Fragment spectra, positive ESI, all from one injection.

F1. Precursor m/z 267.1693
83.085; 0.016
84.081; 0.024
95.085; 0.057 <C7H11+>
105.069; 0.022
107.084; 0.018
109.064; 0.024
112.075; 0.063 <C6H10NO+>
119.085; 0.124 <C9H11+>
121.100; 0.037 <C9H13+>
123.080; 0.025
123.116; 0.016
130.086; 0.026
137.131; 0.022
147.116; 0.140 <C11H15+>
150.091; 0.023
151.075; 0.025
155.081; 0.081 <C7H11N2O2+>
161.132; 0.129 <C12H17+>
164.143; 0.042 <C11H18N+>
165.090; 0.016
165.127; 0.096 <C11H17O+>
168.101; 0.029
173.091; 0.016
178.158; 0.037 <C12H20N+ (C2H3NO3 lost)>
179.142; 0.026
180.174; 0.016
182.153; 0.176 <C11H20NO+ (C3H3NO2 lost)>
189.127; 0.035 <C13H17O+ (CH6N2O2 lost)>
206.153; 0.093 <C13H20NO+ (CH3NO2 lost)>
207.137; 0.773 <C13H19O2+ (CH4N2O lost)>
224.164; 0.230 <C13H22NO2+ (HNCO lost)>
225.160; 0.031 <C12H21N2O2+ (C2H2O lost)>
249.158; 0.016
267.170; 1.000 <C14H23N2O3+ (precursor)>
Which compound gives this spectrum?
Composition C14H23N2O3+; not identified further. Likely class: Diazines. Confidence 1.00. tR 2.5 min.

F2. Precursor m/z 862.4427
84.044; 0.100 <C4H6NO+>
86.060; 0.117 <C4H8NO+>
86.096; 0.100 <C5H12N+>
95.982; 0.048
101.071; 0.236 <C4H9N2O+>
106.886; 0.048
115.086; 0.298 <C5H11N2O+>
120.080; 0.789 <C8H10N+>
127.087; 0.053 <C6H11N2O+>
129.065; 0.089 <C5H9N2O2+>
155.081; 0.060 <C7H11N2O2+>
169.133; 0.433 <C9H17N2O+>
171.075; 0.109 <C7H11N2O3+>
174.128; 0.057
197.128; 0.625 <C10H17N2O2+>
198.123; 0.087 <C9H16N3O2+>
199.107; 0.080 <C9H15N2O3+>
217.133; 0.727 <C13H17N2O+>
226.118; 0.805 <C10H16N3O3+>
227.100; 0.108
240.096; 0.106 <C10H14N3O4+>
242.113; 0.064 <C10H16N3O4+>
245.127; 0.683 <C14H17N2O2+>
257.123; 0.062
292.862; 0.057
326.186; 0.197 <C19H24N3O2+>
344.196; 0.214 <C19H26N3O3+>
355.160; 0.508
372.186; 1.000
392.197; 0.281
463.273; 0.375
467.770; 0.057
491.262; 0.215
862.439; 0.550 <C43H60N9O10+ (precursor)>
Identity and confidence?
C43H60N9O10+; most likely C43H59N9O10 as [M+H]+. No structure assigned. Confidence 0.92. tR 2.5 min.
Structure candidates for C43H59N9O10 [M+H]+, most likely first: 0.21 CC(C)C(N)C(=O)N1CCCC1C(=O)NC(Cc1ccccc1)C(=O)NC(Cc1ccccc1)C(=O)N1CCCC1C(=O)NC(CCC(N)=O)C(=O)NC(CCC(N)=O)C(=O)O (in silico); 0.79 none of these

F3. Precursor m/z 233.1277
95.086; 0.006
113.071; 0.235 <C5H9N2O+>
114.055; 0.017 <C5H8NO2+>
120.080; 0.024 <C8H10N+>
131.085; 0.005
173.131; 0.006
188.107; 0.011 <C12H14NO+ (CH3NO lost)>
205.133; 0.006
215.118; 0.125 <C13H15N2O+ (H2O lost)>
216.101; 0.029 <C13H14NO2+ (NH3 lost)>
233.128; 1.000 <C13H17N2O2+ (precursor)>
What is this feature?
C13H17N2O2+; most likely C13H16N2O2 as [M+H]+. No structure assigned. Confidence 0.71. tR 2.6 min.

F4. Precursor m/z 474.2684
81.070; 0.088 <C6H9+>
84.081; 0.069 <C5H10N+>
86.096; 0.032
99.044; 0.029
115.039; 0.074 <C5H7O3+>
120.081; 0.021
123.116; 0.240 <C9H15+>
128.106; 0.054 <C7H14NO+>
146.117; 0.067 <C7H16NO2+>
159.065; 0.076 <C7H11O4+>
220.117; 0.093 <C9H18NO5+>
260.148; 1.000 <C12H22NO5+>
286.164; 0.053 <C14H24NO5+>
474.268; 0.484 <C23H40NO9+ (precursor)>
Identity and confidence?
C23H40NO9+; most likely C23H39NO9 as [M+H]+. No structure assigned. Likely class: Carboxylic acids and derivatives. Confidence 0.94. tR 2.7 min.
Structure candidates for C23H39NO9 [M+H]+, most likely first: 0.22 COC(=O)CCC(=O)OCCOCCN1C(C)(C)CC(OC(=O)CCC(=O)OC)CC1(C)C (in silico); 0.78 none of these

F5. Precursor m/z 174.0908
86.096; 0.066
91.054; 0.285 <C7H7+ (C4H5NO lost)>
96.044; 0.037 <C5H6NO+ (C6H6 lost)>
106.036; 0.009
128.070; 0.023
128.106; 0.022
128.142; 0.011
129.069; 0.077 <C10H9+ (CH3NO lost)>
130.966; 0.018
131.085; 0.089 <C10H11+ (HNCO lost)>
132.080; 0.011
132.101; 0.014
132.902; 0.012
139.075; 0.011
146.096; 0.046 <C10H12N+ (CO lost)>
148.976; 0.039
149.940; 0.012
150.941; 0.014
156.080; 0.022 <C11H10N+ (H2O lost)>
157.064; 0.074 <C11H9O+ (NH3 lost)>
167.865; 0.009
174.091; 1.000 <C11H12NO+ (precursor)>
Annotation?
Composition C11H12NO+; not identified further. Confidence 1.00. tR 2.7 min.

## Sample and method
Species: Homo sapiens
Mass spectrometer: Q Exactive
Study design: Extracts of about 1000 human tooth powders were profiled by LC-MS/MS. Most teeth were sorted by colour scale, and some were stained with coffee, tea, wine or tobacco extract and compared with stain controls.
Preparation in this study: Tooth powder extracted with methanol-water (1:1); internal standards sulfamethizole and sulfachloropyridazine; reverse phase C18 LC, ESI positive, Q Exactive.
Material: tooth powder
Extract: methanol-water (1:1)
Method: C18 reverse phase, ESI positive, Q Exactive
Clinical group: no disease reported
Dataset: phase2 1000 teeth
